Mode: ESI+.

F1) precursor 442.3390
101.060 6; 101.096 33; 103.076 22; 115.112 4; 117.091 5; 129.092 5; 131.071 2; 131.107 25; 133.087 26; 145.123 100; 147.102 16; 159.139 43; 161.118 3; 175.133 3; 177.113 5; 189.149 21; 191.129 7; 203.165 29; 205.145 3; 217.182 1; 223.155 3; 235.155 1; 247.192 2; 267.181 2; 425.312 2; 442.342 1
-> Ion C21H48NO8+, likely [M+NH4]+ of C21H44O8; structure open. Likely class: Organooxygen compounds. Retention time: 208 s.
Peak formulas, by exact mass: 442.342 C21H48NO8+ (precursor); 203.165 C11H23O3+; 191.129 C9H19O4+; 189.149 C10H21O3+; 177.113 C8H17O4+; 159.139 C9H19O2+; 147.102 C7H15O3+; 145.123 C8H17O2+; 133.087 C6H13O3+; 131.107 C7H15O2+; 129.092 C7H13O2+; 117.091 C6H13O2+; 115.112 C7H15O+; 103.076 C5H11O2+; 101.096 C6H13O+; 101.060 C5H9O2+
Chance of each structure for C21H44O8 [M+NH4]+: 0.14 CCCCOCCOCCOCCOCCOCCOCCOCCOC(C)C; 0.08 CCCCOCCOCCOCCOCCOCCOCCOCCOCCC (in silico); 0.78 not listed

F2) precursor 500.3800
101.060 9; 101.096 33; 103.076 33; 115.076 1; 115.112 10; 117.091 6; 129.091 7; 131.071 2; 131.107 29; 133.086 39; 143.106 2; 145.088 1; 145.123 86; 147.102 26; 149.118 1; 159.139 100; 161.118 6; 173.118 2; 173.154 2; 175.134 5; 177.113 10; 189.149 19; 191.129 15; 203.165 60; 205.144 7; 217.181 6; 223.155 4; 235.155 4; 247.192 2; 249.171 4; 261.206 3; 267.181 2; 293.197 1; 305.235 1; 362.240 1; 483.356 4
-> Ion C24H54NO9+, likely [M+NH4]+ of C24H50O9; structure open. Retention time: 224 s.
Peak formulas, by exact mass: 483.356 C24H51O9+ (NH3 lost); 249.171 C12H25O5+; 235.155 C11H23O5+; 217.181 C12H25O3+; 205.144 C10H21O4+; 203.165 C11H23O3+; 191.129 C9H19O4+; 189.149 C10H21O3+; 177.113 C8H17O4+; 175.134 C9H19O3+; 161.118 C8H17O3+; 159.139 C9H19O2+; 147.102 C7H15O3+; 145.123 C8H17O2+; 133.086 C6H13O3+; 131.107 C7H15O2+; 129.091 C7H13O2+; 117.091 C6H13O2+; 115.112 C7H15O+; 103.076 C5H11O2+; 101.096 C6H13O+; 101.060 C5H9O2+

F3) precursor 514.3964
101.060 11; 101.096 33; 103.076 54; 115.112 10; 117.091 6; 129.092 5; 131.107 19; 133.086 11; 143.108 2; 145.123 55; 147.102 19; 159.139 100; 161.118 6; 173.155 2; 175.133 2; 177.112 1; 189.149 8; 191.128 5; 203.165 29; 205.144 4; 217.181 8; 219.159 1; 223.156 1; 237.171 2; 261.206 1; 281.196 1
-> Ion C25H56NO9+, likely [M+NH4]+ of C25H52O9; structure open. Retention time: 248 s.
Peak formulas, by exact mass: 217.181 C12H25O3+; 203.165 C11H23O3+; 191.128 C9H19O4+; 189.149 C10H21O3+; 161.118 C8H17O3+; 159.139 C9H19O2+; 147.102 C7H15O3+; 145.123 C8H17O2+; 133.086 C6H13O3+; 131.107 C7H15O2+; 129.092 C7H13O2+; 117.091 C6H13O2+; 115.112 C7H15O+; 103.076 C5H11O2+; 101.096 C6H13O+; 101.060 C5H9O2+

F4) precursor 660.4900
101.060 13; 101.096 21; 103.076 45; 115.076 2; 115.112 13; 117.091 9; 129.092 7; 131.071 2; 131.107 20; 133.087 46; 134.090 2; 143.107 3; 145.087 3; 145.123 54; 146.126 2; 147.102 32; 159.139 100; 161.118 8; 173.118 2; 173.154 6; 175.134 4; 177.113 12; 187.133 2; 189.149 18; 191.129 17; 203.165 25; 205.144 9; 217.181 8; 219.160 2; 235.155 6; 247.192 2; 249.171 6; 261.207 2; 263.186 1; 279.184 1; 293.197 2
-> Ion C32H70NO12+, likely [M+NH4]+ of C32H66O12; structure open. Retention time: 251 s.
Peak formulas, by exact mass: 249.171 C12H25O5+; 235.155 C11H23O5+; 217.181 C12H25O3+; 205.144 C10H21O4+; 203.165 C11H23O3+; 191.129 C9H19O4+; 189.149 C10H21O3+; 177.113 C8H17O4+; 173.154 C10H21O2+; 161.118 C8H17O3+; 159.139 C9H19O2+; 147.102 C7H15O3+; 145.123 C8H17O2+; 133.087 C6H13O3+; 131.107 C7H15O2+; 129.092 C7H13O2+; 117.091 C6H13O2+; 115.112 C7H15O+; 103.076 C5H11O2+; 101.096 C6H13O+; 101.060 C5H9O2+

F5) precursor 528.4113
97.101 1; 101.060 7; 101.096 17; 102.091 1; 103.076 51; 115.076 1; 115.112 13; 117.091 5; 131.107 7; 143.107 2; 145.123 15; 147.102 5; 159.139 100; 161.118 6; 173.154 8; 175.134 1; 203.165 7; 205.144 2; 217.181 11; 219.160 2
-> Ion C26H58NO9+, likely [M+NH4]+ of C26H54O9; structure open. Retention time: 279 s.
Peak formulas, by exact mass: 217.181 C12H25O3+; 203.165 C11H23O3+; 173.154 C10H21O2+; 161.118 C8H17O3+; 159.139 C9H19O2+; 147.102 C7H15O3+; 145.123 C8H17O2+; 131.107 C7H15O2+; 117.091 C6H13O2+; 115.112 C7H15O+; 103.076 C5H11O2+; 101.096 C6H13O+; 101.060 C5H9O2+

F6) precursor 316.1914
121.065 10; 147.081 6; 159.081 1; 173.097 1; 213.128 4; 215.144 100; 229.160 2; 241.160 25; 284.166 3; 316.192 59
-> Ion formula C19H26NO3+; adduct and structure open. Likely class: Morphinans. Retention time: 352 s.
Peak formulas, by exact mass: 316.192 C19H26NO3+ (precursor); 241.160 C17H21O+ (C2H5NO2 lost); 215.144 C15H19O+ (C4H7NO2 lost); 213.128 C15H17O+ (C4H9NO2 lost); 147.081 C10H11O+ (C9H15NO2 lost); 121.065 C8H9O+ (C11H17NO2 lost)

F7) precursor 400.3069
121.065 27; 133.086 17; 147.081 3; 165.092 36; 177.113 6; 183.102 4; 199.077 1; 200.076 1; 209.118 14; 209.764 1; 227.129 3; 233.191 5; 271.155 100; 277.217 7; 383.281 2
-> Ion formula C22H42NO5+; adduct and structure open. Retention time: 368 s.
Peak formulas, by exact mass: 271.155 C14H23O5+ (C8H19N lost); 209.118 C12H17O3+ (C10H25NO2 lost); 183.102 C10H15O3+; 165.092 C10H13O2+; 121.065 C8H9O+

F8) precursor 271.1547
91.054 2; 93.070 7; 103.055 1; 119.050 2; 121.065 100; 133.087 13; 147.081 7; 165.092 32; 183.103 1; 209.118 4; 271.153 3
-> Ion formula C14H23O5+; adduct and structure open. Likely class: Phenol ethers. Retention time: 373 s.
Peak formulas, by exact mass: 271.153 C14H23O5+ (precursor); 165.092 C10H13O2+ (C4H10O3 lost); 147.081 C10H11O+ (C4H12O4 lost); 133.087 C6H13O3+ (C8H10O2 lost); 121.065 C8H9O+ (C6H14O4 lost); 93.070 C7H9+ (C7H14O5 lost)

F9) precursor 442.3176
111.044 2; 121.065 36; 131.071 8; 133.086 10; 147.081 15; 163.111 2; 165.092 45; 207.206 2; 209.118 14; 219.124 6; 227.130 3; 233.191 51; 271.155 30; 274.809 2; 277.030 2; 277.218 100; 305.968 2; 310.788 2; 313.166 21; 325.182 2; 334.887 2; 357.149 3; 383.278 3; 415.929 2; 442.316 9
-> Ion C24H44NO6+, likely [M+NH4]+ of C24H40O6; structure open. Retention time: 401 s.
Peak formulas, by exact mass: 442.316 C24H44NO6+ (precursor); 313.166 C16H25O6+ (C8H19N lost); 277.218 C18H29O2+ (C6H15NO4 lost); 271.155 C14H23O5+ (C10H21NO lost); 233.191 C16H25O+; 219.124 C10H19O5+; 209.118 C12H17O3+; 165.092 C10H13O2+; 147.081 C10H11O+; 131.071 C6H11O3+; 121.065 C8H9O+

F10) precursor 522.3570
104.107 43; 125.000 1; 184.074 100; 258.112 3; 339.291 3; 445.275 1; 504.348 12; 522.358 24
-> lysophosphatidylcholine; LPC 18:1; C26H52NO7P; [M+H]+. The chain is known only by its carbons and double bonds. Retention time: 459 s.
Peak formulas, by exact mass: 522.358 C26H53NO7P+ (precursor); 504.348 C26H51NO6P+ (H2O lost); 184.074 C5H15NO4P+; 104.107 C5H14NO+

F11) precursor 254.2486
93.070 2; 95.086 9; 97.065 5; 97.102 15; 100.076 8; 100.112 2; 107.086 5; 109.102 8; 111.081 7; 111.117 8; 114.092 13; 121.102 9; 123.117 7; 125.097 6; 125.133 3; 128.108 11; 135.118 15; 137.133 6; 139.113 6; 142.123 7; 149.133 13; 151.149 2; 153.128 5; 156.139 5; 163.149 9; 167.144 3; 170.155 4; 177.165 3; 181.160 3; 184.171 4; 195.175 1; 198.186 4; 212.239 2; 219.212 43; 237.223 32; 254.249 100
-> Ion C16H32NO+, likely [M+H]+ of C16H31NO; structure open. Likely class: Fatty Acyls. Retention time: 466 s.
Peak formulas, by exact mass: 254.249 C16H32NO+ (precursor); 237.223 C16H29O+ (NH3 lost); 219.212 C16H27+ (H2O + NH3 lost); 212.239 C14H30N+ (C2H2O lost); 198.186 C12H24NO+ (C4H8 lost); 184.171 C11H22NO+ (C5H10 lost); 181.160 C12H21O+ (C4H11N lost); 177.165 C13H21+ (C3H11NO lost); 170.155 C10H20NO+ (C6H12 lost); 167.144 C11H19O+ (C5H13N lost); 156.139 C9H18NO+ (C7H14 lost); 153.128 C10H17O+ (C6H15N lost); 142.123 C8H16NO+ (C8H16 lost); 139.113 C9H15O+ (C7H17N lost); 137.133 C10H17+ (C6H15NO lost); 135.118 C10H15+ (C6H17NO lost); 128.108 C7H14NO+ (C9H18 lost); 125.133 C9H17+ (C7H15NO lost); 125.097 C8H13O+ (C8H19N lost); 123.117 C9H15+ (C7H17NO lost); 121.102 C9H13+ (C7H19NO lost); 114.092 C6H12NO+ (C10H20 lost); 111.117 C8H15+ (C8H17NO lost); 111.081 C7H11O+ (C9H21N lost); 109.102 C8H13+ (C8H19NO lost); 107.086 C8H11+ (C8H21NO lost); 100.112 C6H14N+ (C10H18O lost); 100.076 C5H10NO+ (C11H22 lost); 97.102 C7H13+ (C9H19NO lost); 97.065 C6H9O+ (C10H23N lost); 95.086 C7H11+ (C9H21NO lost); 93.070 C7H9+ (C9H23NO lost)

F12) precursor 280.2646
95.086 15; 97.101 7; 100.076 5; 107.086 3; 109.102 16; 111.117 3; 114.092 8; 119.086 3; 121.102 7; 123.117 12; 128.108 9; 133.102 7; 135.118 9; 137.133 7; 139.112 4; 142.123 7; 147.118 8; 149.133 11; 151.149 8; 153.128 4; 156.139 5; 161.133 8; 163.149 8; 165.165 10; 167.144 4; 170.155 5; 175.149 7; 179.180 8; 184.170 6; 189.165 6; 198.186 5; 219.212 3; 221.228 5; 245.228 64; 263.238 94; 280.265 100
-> Ion formula C18H34NO+; adduct and structure open. Retention time: 491 s.
Peak formulas, by exact mass: 280.265 C18H34NO+ (precursor); 263.238 C18H31O+ (NH3 lost); 245.228 C18H29+ (H2O + NH3 lost); 221.228 C16H29+ (C2H5NO lost); 198.186 C12H24NO+ (C6H10 lost); 184.170 C11H22NO+ (C7H12 lost); 179.180 C13H23+ (C5H11NO lost); 170.155 C10H20NO+ (C8H14 lost); 165.165 C12H21+ (C6H13NO lost); 163.149 C12H19+ (C6H15NO lost); 156.139 C9H18NO+ (C9H16 lost); 153.128 C10H17O+ (C8H17N lost); 151.149 C11H19+ (C7H15NO lost); 149.133 C11H17+ (C7H17NO lost); 147.118 C11H15+ (C7H19NO lost); 142.123 C8H16NO+ (C10H18 lost); 137.133 C10H17+ (C8H17NO lost); 135.118 C10H15+ (C8H19NO lost); 133.102 C10H13+ (C8H21NO lost); 128.108 C7H14NO+ (C11H20 lost); 123.117 C9H15+ (C9H19NO lost); 121.102 C9H13+ (C9H21NO lost); 114.092 C6H12NO+ (C12H22 lost); 109.102 C8H13+ (C10H21NO lost); 100.076 C5H10NO+ (C13H24 lost); 97.101 C7H13+ (C11H21NO lost); 95.086 C7H11+ (C11H23NO lost)

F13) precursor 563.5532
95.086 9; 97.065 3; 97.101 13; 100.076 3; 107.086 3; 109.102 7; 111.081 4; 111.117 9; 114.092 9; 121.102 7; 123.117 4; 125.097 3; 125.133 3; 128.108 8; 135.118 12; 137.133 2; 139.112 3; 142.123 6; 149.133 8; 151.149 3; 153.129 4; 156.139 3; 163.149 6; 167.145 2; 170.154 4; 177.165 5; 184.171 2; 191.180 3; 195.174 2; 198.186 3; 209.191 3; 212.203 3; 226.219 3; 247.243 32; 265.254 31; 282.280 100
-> Ion formula C36H71N2O2+; adduct and structure open. Likely class: Fatty Acyls. Retention time: 568 s.
Peak formulas, by exact mass: 282.280 C18H36NO+; 265.254 C18H33O+; 247.243 C18H31+; 177.165 C13H21+; 163.149 C12H19+; 153.129 C10H17O+; 149.133 C11H17+; 142.123 C8H16NO+; 135.118 C10H15+; 128.108 C7H14NO+; 121.102 C9H13+; 114.092 C6H12NO+; 111.117 C8H15+; 111.081 C7H11O+; 109.102 C8H13+; 97.101 C7H13+; 95.086 C7H11+

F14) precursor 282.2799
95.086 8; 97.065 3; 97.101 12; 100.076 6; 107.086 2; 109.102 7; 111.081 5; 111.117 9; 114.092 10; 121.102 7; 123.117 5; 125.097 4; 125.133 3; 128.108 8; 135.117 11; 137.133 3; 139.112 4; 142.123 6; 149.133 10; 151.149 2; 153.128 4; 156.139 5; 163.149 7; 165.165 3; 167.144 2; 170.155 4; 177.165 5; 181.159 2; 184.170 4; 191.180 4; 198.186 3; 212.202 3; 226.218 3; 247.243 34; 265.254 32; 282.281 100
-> Ion formula C18H36NO+; adduct and structure open. Retention time: 570 s.
Peak formulas, by exact mass: 282.281 C18H36NO+ (precursor); 265.254 C18H33O+ (NH3 lost); 247.243 C18H31+ (H2O + NH3 lost); 226.218 C14H28NO+ (C4H8 lost); 212.202 C13H26NO+ (C5H10 lost); 198.186 C12H24NO+ (C6H12 lost); 184.170 C11H22NO+ (C7H14 lost); 181.159 C12H21O+ (C6H15N lost); 170.155 C10H20NO+ (C8H16 lost); 167.144 C11H19O+ (C7H17N lost); 165.165 C12H21+ (C6H15NO lost); 156.139 C9H18NO+ (C9H18 lost); 153.128 C10H17O+ (C8H19N lost); 151.149 C11H19+ (C7H17NO lost); 149.133 C11H17+ (C7H19NO lost); 142.123 C8H16NO+ (C10H20 lost); 139.112 C9H15O+ (C9H21N lost); 137.133 C10H17+ (C8H19NO lost); 135.117 C10H15+ (C8H21NO lost); 128.108 C7H14NO+ (C11H22 lost); 125.133 C9H17+ (C9H19NO lost); 125.097 C8H13O+ (C10H23N lost); 123.117 C9H15+ (C9H21NO lost); 121.102 C9H13+ (C9H23NO lost); 114.092 C6H12NO+ (C12H24 lost); 111.117 C8H15+ (C10H21NO lost); 111.081 C7H11O+ (C11H25N lost); 109.102 C8H13+ (C10H23NO lost); 107.086 C8H11+ (C10H25NO lost); 100.076 C5H10NO+ (C13H26 lost); 97.101 C7H13+ (C11H23NO lost); 97.065 C6H9O+ (C12H27N lost); 95.086 C7H11+ (C11H25NO lost)

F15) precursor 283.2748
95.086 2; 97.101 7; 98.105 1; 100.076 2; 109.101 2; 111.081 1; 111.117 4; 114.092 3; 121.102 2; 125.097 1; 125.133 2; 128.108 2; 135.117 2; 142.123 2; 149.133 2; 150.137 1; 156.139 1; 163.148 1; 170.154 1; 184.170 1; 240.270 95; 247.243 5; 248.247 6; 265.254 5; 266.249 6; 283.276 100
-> Best ion formula, uncertain: C17H35N2O+. Retention time: 582 s.
Peak formulas, by exact mass: 283.276 C17H35N2O+ (precursor); 266.249 C17H32NO+ (NH3 lost); 240.270 C16H34N+ (HNCO lost); 111.117 C8H15+ (C9H20N2O lost); 97.101 C7H13+ (C10H22N2O lost)
Chance of each structure for C17H34N2O [M+H]+: 0.17 CCCCCCC=CCCCCCCCCNC(N)=O (in silico); 0.83 not listed

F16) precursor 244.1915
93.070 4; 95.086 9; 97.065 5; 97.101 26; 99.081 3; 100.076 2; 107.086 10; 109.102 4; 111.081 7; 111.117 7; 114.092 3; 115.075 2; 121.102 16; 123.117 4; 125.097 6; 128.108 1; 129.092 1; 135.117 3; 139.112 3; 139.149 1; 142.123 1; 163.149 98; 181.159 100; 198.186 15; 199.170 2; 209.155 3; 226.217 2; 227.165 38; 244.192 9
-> Ion formula C13H26NO3+; adduct and structure open. Retention time: 614 s.
Peak formulas, by exact mass: 244.192 C13H26NO3+ (precursor); 227.165 C13H23O3+ (NH3 lost); 198.186 C12H24NO+ (CH2O2 lost); 181.159 C12H21O+ (CH5NO2 lost); 163.149 C12H19+ (CH7NO3 lost); 125.097 C8H13O+ (C5H13NO2 lost); 121.102 C9H13+ (C4H13NO3 lost); 111.117 C8H15+ (C5H11NO3 lost); 111.081 C7H11O+ (C6H15NO2 lost); 107.086 C8H11+ (C5H15NO3 lost); 97.101 C7H13+ (C6H13NO3 lost); 97.065 C6H9O+ (C7H17NO2 lost); 95.086 C7H11+ (C6H15NO3 lost)

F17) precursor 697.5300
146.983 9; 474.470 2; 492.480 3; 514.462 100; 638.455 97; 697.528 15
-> Lipid SM 32:1;O2 (C37H75N2O6P, [M+Na]+); chains and positions are not fixed. Retention time: 948 s.
Peak formulas, by exact mass: 697.528 C37H75N2NaO6P+ (precursor); 638.455 C34H66NNaO6P+ (C3H9N lost); 514.462 C32H61NNaO2+ (C5H14NO4P lost); 146.983 C2H5NaO4P+

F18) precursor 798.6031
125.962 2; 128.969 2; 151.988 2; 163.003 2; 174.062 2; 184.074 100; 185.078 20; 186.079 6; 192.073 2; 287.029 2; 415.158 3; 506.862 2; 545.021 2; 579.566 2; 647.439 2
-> Ion formula C45H85NO8P+; adduct and structure open. Retention time: 1147 s.
Peak formulas, by exact mass: 184.074 C5H15NO4P+

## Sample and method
Acquired on: LTQ Velos ETD
Study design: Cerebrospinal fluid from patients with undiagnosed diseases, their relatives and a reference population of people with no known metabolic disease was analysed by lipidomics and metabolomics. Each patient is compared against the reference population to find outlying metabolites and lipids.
Run type: pooled QC
Method: LC-MS/MS lipidomics, positive mode
Study: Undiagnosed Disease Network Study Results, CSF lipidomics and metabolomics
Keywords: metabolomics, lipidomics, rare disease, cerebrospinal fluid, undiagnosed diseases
